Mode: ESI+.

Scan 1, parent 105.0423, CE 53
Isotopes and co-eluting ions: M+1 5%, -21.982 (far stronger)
56.061(70)
59.069(131)
59.975(95)
61.069(73)
64.016(999) "C2H3NNa+ loss of C2H3N"
69.897(88)
94.858(81)
Annotation: The ion is C4H6N2Na+. This ion alone may not settle the call. (p = 0.93). Retention 17.3 min.

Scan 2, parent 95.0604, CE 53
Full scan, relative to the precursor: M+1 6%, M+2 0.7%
53.998(13)
54.034(999) "C3H4N+ loss of C2H3N"
55.042(19)
95.061(36) "precursor"
Annotation: The ion is C5H7N2+. (p = 1.00). Retention 17.4 min.

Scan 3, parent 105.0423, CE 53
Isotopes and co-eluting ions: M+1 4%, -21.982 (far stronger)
58.066(69)
59.069(104)
64.016(999) "C2H3NNa+ loss of C2H3N"
92.002(109)
Annotation: The ion is C4H6N2Na+. This ion alone may not settle the call. (p = 0.96). Retention 17.7 min.

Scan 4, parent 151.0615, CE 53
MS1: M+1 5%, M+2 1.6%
55.029(51) "C2H3N2+ loss of C4H4N2O"
67.029(36) "C3H3N2+ loss of C3H4N2O"
69.045(29) "C3H5N2+ loss of C3H2N2O"
79.029(21) "C4H3N2+ loss of C2H4N2O"
81.045(27) "C4H5N2+ loss of C2H2N2O"
82.040(43) "C3H4N3+ loss of C3H3NO"
94.040(49) "C4H4N3+ loss of C2H3NO"
96.056(22) "C4H6N3+ loss of C2HNO"
106.040(23) "C5H4N3+ loss of CH3NO"
108.056(23) "C5H6N3+ loss of HNCO"
110.035(138) "C4H4N3O+ loss of C2H3N"
124.051(32) "C5H6N3O+ loss of HCN"
133.051(48) "C6H5N4+ loss of H2O"
151.062(999) "precursor"
Annotation: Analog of Hypoxanthine (O=c1[nH]cnc2[nH]cnc12); mass difference +14.0157, +CH2. Ion C6H7N4O+, neutral C6H6N4O. The link is tentative. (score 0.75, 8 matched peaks). Retention 18.2 min.

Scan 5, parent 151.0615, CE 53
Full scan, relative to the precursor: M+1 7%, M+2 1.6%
55.029(79) "C2H3N2+ loss of C4H4N2O"
67.029(20) "C3H3N2+ loss of C3H4N2O"
69.045(22) "C3H5N2+ loss of C3H2N2O"
79.029(16) "C4H3N2+ loss of C2H4N2O"
81.045(18) "C4H5N2+ loss of C2H2N2O"
82.040(53) "C3H4N3+ loss of C3H3NO"
94.040(55) "C4H4N3+ loss of C2H3NO"
96.056(22) "C4H6N3+ loss of C2HNO"
106.040(25) "C5H4N3+ loss of CH3NO"
108.056(15) "C5H6N3+ loss of HNCO"
110.035(101) "C4H4N3O+ loss of C2H3N"
124.050(35) "C5H6N3O+ loss of HCN"
133.051(51) "C6H5N4+ loss of H2O"
151.062(999) "precursor"
Annotation: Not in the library, but it fragments like Hypoxanthine (O=c1[nH]cnc2[nH]cnc12) offset by +14.0157 = +CH2. Formula C6H6N4O, [M+H]+. The scaffold is a hypothesis. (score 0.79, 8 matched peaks). Retention 17.8 min.

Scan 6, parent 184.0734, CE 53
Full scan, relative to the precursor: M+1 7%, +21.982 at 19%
55.055(51) "C4H7+ loss of CH8NO4P"
56.050(86) "C3H6N+ loss of C2H9O4P"
58.065(90) "C3H8N+ loss of C2H7O4P"
60.081(144) "C3H10N+ loss of C2H5O4P"
71.073(195)
86.097(680) "C5H12N+ loss of H3PO4"
98.984(530) "H4O4P+ loss of C5H11N"
113.869(58)
125.000(619) "C2H6O4P+ loss of C3H9N"
184.074(999) "precursor"
Annotation: The ion is C5H15NO4P+. (p = 1.00). Retention 18.2 min.

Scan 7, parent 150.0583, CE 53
56.050(792) "C3H6N+ loss of C2H6O2S"
61.011(999) "C2H5S+ loss of C3H7NO2"
74.024(180)
93.059(148)
102.055(293) "C4H8NO2+ loss of CH4S"
104.053(563) "C4H10NS+ loss of CH2O2"
126.108(162)
133.032(358) "C5H9O2S+ loss of NH3"
Annotation: [M+H]+, C5H11NO2S, C(N)(CCSC)C(=O)O, Methionine [level 2]. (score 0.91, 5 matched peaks). Retention 17.3 min.

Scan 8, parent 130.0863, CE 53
52.930(45)
57.070(342) "C4H9+ loss of C2H3NO2"
58.895(41)
70.065(94) "C4H8N+ loss of C2H4O2"
71.013(906) "C3H3O2+ loss of C3H9N"
74.096(248) "C4H12N+ loss of C2O2"
84.081(344) "C5H10N+ loss of CH2O2"
85.040(118)
86.060(51) "C4H8NO+ loss of C2H4O"
88.039(999) "C3H6NO2+ loss of C3H6"
89.024(48)
130.087(113) "precursor"
Annotation: Ion C6H12NO2+, likely [M+H]+ of C6H11NO2; structure open. (p = 0.94). Retention 17.6 min.
Ranked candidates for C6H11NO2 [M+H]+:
CC(C)NC(=O)C=CO (in silico): 0.09
3-propoxyprop-2-enamide, CCCOC=CC(N)=O: 0.03
3-hydroxy-N-propylprop-2-enamide, CCCNC(=O)C=CO: 0.03
something else: 0.85

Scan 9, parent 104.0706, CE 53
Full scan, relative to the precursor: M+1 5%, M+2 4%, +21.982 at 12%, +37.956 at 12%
58.066(999) "C3H8N+ loss of CH2O2"
60.081(209) "C3H10N+ loss of CO2"
69.034(78) "C4H5O+ loss of H2O + NH3"
72.081(31)
86.060(76) "C4H8NO+ loss of H2O"
86.097(48)
87.044(205) "C4H7O2+ loss of NH3"
92.001(39)
92.056(33)
104.071(183) "precursor"
Annotation: Ion C4H10NO2+, likely [M+H]+ of C4H9NO2; structure open. (p = 0.86). Retention 18.1 min.

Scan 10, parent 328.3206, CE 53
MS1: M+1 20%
56.050(75) "C3H6N+"
57.070(114) "C4H9+"
65.077(41)
70.065(117) "C4H8N+"
72.081(791) "C4H10N+"
90.091(210) "C4H12NO+"
118.988(54)
177.868(46)
283.263(225) "C18H35O2+ loss of C2H7N"
328.321(999) "precursor"
Annotation: Ion C20H42NO2+, likely [M+H]+ of C20H41NO2; structure open. Likely class: Fatty Acyls. (p = 0.97). Retention 17.5 min.
Ranked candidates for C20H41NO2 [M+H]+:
2-(dimethylamino)ethyl hexadecanoate, CCCCCCCCCCCCCCCC(=O)OCCN(C)C: 0.16
1-(dimethylamino)ethyl hexadecanoate, CCCCCCCCCCCCCCCC(=O)OC(C)N(C)C: 0.09
something else: 0.75

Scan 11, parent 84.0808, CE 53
56.014(80)
56.050(300) "C3H6N+ loss of C2H4"
61.999(97)
84.081(999) "precursor"
Annotation: The ion is C5H10N+. May be an in-source fragment. (p = 1.00). Retention 17.5 min.

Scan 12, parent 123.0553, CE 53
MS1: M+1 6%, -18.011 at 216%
53.039(37) "C4H5+ loss of C2H2N2O"
56.965(20)
78.034(34) "C5H4N+ loss of CH3NO"
80.050(506) "C5H6N+ loss of HNCO"
96.044(187) "C5H6NO+ loss of HCN"
106.074(38)
123.055(999) "precursor"
Annotation: Nicotinamide, C6H6N2O, [M+H]+, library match (level 2). SMILES NC(=O)c1cccnc1. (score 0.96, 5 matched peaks). Retention 17.7 min.

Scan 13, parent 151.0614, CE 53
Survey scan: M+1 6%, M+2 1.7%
55.029(52) "C2H3N2+ loss of C4H4N2O"
55.902(12)
56.050(11) "C3H6N+ loss of C3HN3O"
69.045(37) "C3H5N2+ loss of C3H2N2O"
75.005(13)
82.040(49) "C3H4N3+ loss of C3H3NO"
94.040(45) "C4H4N3+ loss of C2H3NO"
96.056(13) "C4H6N3+ loss of C2HNO"
106.040(23) "C5H4N3+ loss of CH3NO"
108.056(34) "C5H6N3+ loss of HNCO"
110.035(107) "C4H4N3O+ loss of C2H3N"
124.051(21) "C5H6N3O+ loss of HCN"
133.051(61) "C6H5N4+ loss of H2O"
151.062(999) "precursor"
Annotation: The ion is C6H7N4O+. Likely class: Imidazopyrimidines. (p = 1.00). Retention 17.4 min.

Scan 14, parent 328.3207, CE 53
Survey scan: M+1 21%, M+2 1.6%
57.058(47)
57.070(75) "C4H9+"
57.954(47)
70.065(148) "C4H8N+"
72.081(851) "C4H10N+"
87.945(49)
90.091(207) "C4H12NO+"
92.002(64)
95.050(53) "C6H7O+"
283.263(156) "C18H35O2+ loss of C2H7N"
328.321(999) "precursor"
Annotation: Ion C20H42NO2+, likely [M+H]+ of C20H41NO2; structure open. Likely class: Fatty Acyls. (p = 0.98). Retention 18.3 min.
Ranked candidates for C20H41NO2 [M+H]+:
2-(dimethylamino)ethyl hexadecanoate, CCCCCCCCCCCCCCCC(=O)OCCN(C)C: 0.16
1-(dimethylamino)ethyl hexadecanoate, CCCCCCCCCCCCCCCC(=O)OC(C)N(C)C: 0.09
something else: 0.75

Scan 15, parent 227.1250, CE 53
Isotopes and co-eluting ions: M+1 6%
55.966(35)
83.060(48) "C4H7N2+ loss of C4H8N4O2"
92.004(74)
102.101(46)
110.071(141) "C5H8N3+ loss of C3H7N3O2"
114.066(999) "C4H8N3O+ loss of C4H7N3O"
170.091(48)
Annotation: The ion is C8H15N6O2+. (p = 0.99). Retention 17.6 min.

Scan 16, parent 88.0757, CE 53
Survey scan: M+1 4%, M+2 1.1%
51.953(16)
70.065(308) "C4H8N+ loss of H2O"
71.013(222)
71.049(22) "C4H7O+ loss of NH3"
88.076(999) "precursor"
Annotation: Ion C4H10NO+, likely [M+H]+ of C4H9NO; structure open. (p = 0.97). Retention 17.8 min.
Ranked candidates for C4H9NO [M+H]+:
2-(1-Aziridinyl)ethanol, OCCN1CC1: 0.32
pyrrolidin-3-ol, OC1CCNC1: 0.06
3-aminobutan-2-one, CC(=O)C(C)N: 0.05
something else: 0.57

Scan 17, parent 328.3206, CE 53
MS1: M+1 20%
56.050(54) "C3H6N+"
57.070(171) "C4H9+"
70.065(130) "C4H8N+"
72.043(55)
72.081(983) "C4H10N+"
74.948(51)
89.072(59)
90.091(174) "C4H12NO+"
195.808(60)
202.758(59)
261.043(56)
283.262(267)
328.321(999) "precursor"
Annotation: Ion C20H42NO2+, likely [M+H]+ of C20H41NO2; structure open. Likely class: Fatty Acyls. (p = 0.96). Retention 17.9 min.
Ranked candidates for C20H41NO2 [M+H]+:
2-(dimethylamino)ethyl hexadecanoate, CCCCCCCCCCCCCCCC(=O)OCCN(C)C: 0.16
1-(dimethylamino)ethyl hexadecanoate, CCCCCCCCCCCCCCCC(=O)OC(C)N(C)C: 0.09
something else: 0.75

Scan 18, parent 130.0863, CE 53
56.050(49) "C3H6N+ loss of C3H6O2"
57.070(263) "C4H9+ loss of C2H3NO2"
66.067(44)
70.065(45) "C4H8N+ loss of C2H4O2"
71.013(757) "C3H3O2+ loss of C3H9N"
71.060(60)
74.097(244) "C4H12N+ loss of C2O2"
84.044(43) "C4H6NO+ loss of C2H6O"
84.081(272) "C5H10N+ loss of CH2O2"
85.040(129)
86.060(54) "C4H8NO+ loss of C2H4O"
88.039(999) "C3H6NO2+ loss of C3H6"
89.079(120)
130.086(153) "precursor"
Annotation: Ion C6H12NO2+, likely [M+H]+ of C6H11NO2; structure open. (p = 0.93). Retention 18.0 min.
Ranked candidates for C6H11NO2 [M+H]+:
CC(C)NC(=O)C=CO (in silico): 0.09
3-propoxyprop-2-enamide, CCCOC=CC(N)=O: 0.03
3-hydroxy-N-propylprop-2-enamide, CCCNC(=O)C=CO: 0.03
something else: 0.85

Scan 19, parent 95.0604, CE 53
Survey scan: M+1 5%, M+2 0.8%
53.998(27)
54.034(999) "C3H4N+ loss of C2H3N"
55.042(32)
95.061(38) "precursor"
Annotation: The ion is C5H7N2+. (p = 1.00). Retention 17.8 min.

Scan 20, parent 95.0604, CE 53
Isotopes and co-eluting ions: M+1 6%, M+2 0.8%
53.998(21)
54.034(999) "C3H4N+ loss of C2H3N"
55.042(22)
95.060(31) "precursor"
Annotation: The ion is C5H7N2+. (p = 1.00). Retention 18.1 min.

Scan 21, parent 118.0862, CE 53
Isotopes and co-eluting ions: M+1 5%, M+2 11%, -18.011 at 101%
52.019(516) "C3H2N+ loss of C2H10O2"
56.050(611) "C3H6N+ loss of C2H6O2"
74.060(999) "C3H8NO+ loss of C2H4O"
79.029(162)
92.001(259)
Annotation: The ion is C5H12NO2+. (p = 0.99). Retention 18.2 min.

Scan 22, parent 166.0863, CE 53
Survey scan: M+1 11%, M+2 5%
53.039(22) "C4H5+ loss of C5H7NO2"
54.925(24)
78.067(29)
79.054(73) "C6H7+ (piece *c1ccccc1)"
91.054(53) "C7H7+ benzyl/tropylium"
92.003(28)
93.070(53) "C7H9+ (piece *Cc1ccccc1)"
95.049(115) "C6H7O+ loss of C3H5NO"
103.054(393) "C8H7+ loss of CH5NO2"
104.014(22)
117.016(21)
120.081(999) "C8H10N+ phenylalanine immonium"
131.049(23)
166.085(26) "precursor"
Annotation: Level 2: Phenylalanine | C9H11NO2 | [M+H]+ | NC(Cc1ccccc1)C(=O)O. (Carboxylic acids and derivatives). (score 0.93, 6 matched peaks). Retention 17.7 min.

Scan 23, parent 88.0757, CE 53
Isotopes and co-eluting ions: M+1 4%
70.065(292) "C4H8N+ loss of H2O"
71.013(166)
71.086(22)
88.076(999) "precursor"
Annotation: Ion C4H10NO+, likely [M+H]+ of C4H9NO; structure open. (p = 0.97). Retention 18.1 min.
Ranked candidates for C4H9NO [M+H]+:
2-(1-Aziridinyl)ethanol, OCCN1CC1: 0.32
pyrrolidin-3-ol, OC1CCNC1: 0.06
3-aminobutan-2-one, CC(=O)C(C)N: 0.05
something else: 0.57

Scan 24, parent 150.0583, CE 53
55.018(167)
56.050(777) "C3H6N+ loss of C2H6O2S"
61.011(999) "C2H5S+ loss of C3H7NO2"
84.068(220)
87.026(191) "C4H7S+ loss of CH5NO2"
99.071(173)
103.007(182)
104.053(670) "C4H10NS+ loss of CH2O2"
133.032(290) "C5H9O2S+ loss of NH3"
Annotation: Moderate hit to Methionine, CSCCC(N)C(=O)O; C5H11NO2S as [M+H]+. The formula is firmer than the structure. (Organic acids and derivatives > Carboxylic acids and derivatives). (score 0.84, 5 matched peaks). Retention 18.1 min.

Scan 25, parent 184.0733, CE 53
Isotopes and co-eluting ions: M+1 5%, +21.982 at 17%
56.050(103) "C3H6N+ loss of C2H9O4P"
58.066(62) "C3H8N+ loss of C2H7O4P"
60.081(167) "C3H10N+ loss of C2H5O4P"
71.073(298)
74.952(34)
86.097(601) "C5H12N+ loss of H3PO4"
98.984(642) "H4O4P+ loss of C5H11N"
99.950(37)
103.849(36)
125.000(561) "C2H6O4P+ loss of C3H9N"
145.893(35)
184.073(999) "precursor"
Annotation: The ion is C5H15NO4P+. (p = 1.00). Retention 17.4 min.

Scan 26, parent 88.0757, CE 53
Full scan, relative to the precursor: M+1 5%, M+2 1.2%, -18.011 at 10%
70.065(321) "C4H8N+ loss of H2O"
71.013(190)
71.086(17)
88.076(999) "precursor"
Annotation: Ion C4H10NO+, likely [M+H]+ of C4H9NO; structure open. (p = 0.97). Retention 17.4 min.
Ranked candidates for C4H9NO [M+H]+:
2-(1-Aziridinyl)ethanol, OCCN1CC1: 0.32
pyrrolidin-3-ol, OC1CCNC1: 0.06
3-aminobutan-2-one, CC(=O)C(C)N: 0.05
something else: 0.57

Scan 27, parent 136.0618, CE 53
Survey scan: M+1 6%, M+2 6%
91.055(62)
92.001(130)
92.024(89) "C4H2N3+ loss of CH4N2"
116.852(67)
119.035(235) "C5H3N4+ loss of NH3"
136.062(999) "precursor"
Annotation: The ion is C5H6N5+. Likely class: Imidazopyrimidines. May be an in-source fragment. (p = 1.00). Retention 17.5 min.

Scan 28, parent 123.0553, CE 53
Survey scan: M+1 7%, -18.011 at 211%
53.039(28) "C4H5+ loss of C2H2N2O"
78.034(33) "C5H4N+ loss of CH3NO"
80.050(379) "C5H6N+ loss of HNCO"
92.003(44)
95.060(33)
96.045(142) "C5H6NO+ loss of HCN"
96.103(26)
106.030(27) "C6H4NO+ loss of NH3"
123.055(999) "precursor"
Annotation: Putatively Nicotinamide (C6H6N2O, [M+H]+): NC(=O)c1cccnc1. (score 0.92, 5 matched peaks). Retention 17.3 min.

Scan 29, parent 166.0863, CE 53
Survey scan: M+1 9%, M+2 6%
50.063(19)
53.039(24) "C4H5+ loss of C5H7NO2"
79.054(69) "C6H7+ (piece *c1ccccc1)"
91.054(46) "C7H7+ benzyl/tropylium"
93.070(51) "C7H9+ (piece *Cc1ccccc1)"
95.049(92) "C6H7O+ loss of C3H5NO"
103.054(378) "C8H7+ loss of CH5NO2"
120.081(999) "C8H10N+ phenylalanine immonium"
166.086(54) "precursor"
Annotation: Putatively Phenylalanine (C9H11NO2, [M+H]+): NC(Cc1ccccc1)C(=O)O. Compound class: Organic acids and derivatives > Carboxylic acids and derivatives. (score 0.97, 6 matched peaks). Retention 18.0 min.

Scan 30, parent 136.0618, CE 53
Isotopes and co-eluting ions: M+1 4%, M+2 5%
91.981(52)
92.001(80)
119.036(193) "C5H3N4+ loss of NH3"
136.062(999) "precursor"
Annotation: The ion is C5H6N5+. (p = 1.00). Retention 17.9 min.

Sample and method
Species: Mus musculus
MS platform: Thermo Q Exactive Orbitrap
Time: 4 h after injection
Dose: 3 µg per mouse
Material: duodenum intestinal content
Treatment: intracerebroventricular leptin
Sample metadata: chromatography: HILIC; Merck SeQuant ZIC-HILIC (150 x 2.1 mm, 5 µm); sample source: Intestinal content
Study: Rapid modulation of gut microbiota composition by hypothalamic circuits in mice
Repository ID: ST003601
